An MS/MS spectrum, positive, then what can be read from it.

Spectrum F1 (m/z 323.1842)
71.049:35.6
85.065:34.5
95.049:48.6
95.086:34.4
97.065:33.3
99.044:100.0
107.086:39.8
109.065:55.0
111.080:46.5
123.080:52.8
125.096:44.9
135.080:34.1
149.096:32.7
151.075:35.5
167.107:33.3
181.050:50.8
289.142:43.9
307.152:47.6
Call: Ion formula C18H27O5+; adduct and structure open. This ion alone may not settle the call. (p = 0.93). tR 143 s.
Annotated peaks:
71.049 = C4H7O+
85.065 = C5H9O+
95.049 = C6H7O+
95.086 = C7H11+
97.065 = C6H9O+
99.044 = C5H7O2+
107.086 = C8H11+
109.065 = C7H9O+
111.080 = C7H11O+
123.080 = C8H11O+
125.096 = C8H13O+
135.080 = C9H11O+
149.096 = C10H13O+
151.075 = C9H11O2+
167.107 = C10H15O2+
181.050 = C9H9O4+
289.142 = C17H21O4+ (loss of CH6O)

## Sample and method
Source given for the study: environmental samples
Acquired on: Q Exactive
Preparation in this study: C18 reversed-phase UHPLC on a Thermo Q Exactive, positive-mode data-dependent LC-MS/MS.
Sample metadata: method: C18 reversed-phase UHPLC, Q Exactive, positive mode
Study: EMP 500 Metabolomics
MassIVE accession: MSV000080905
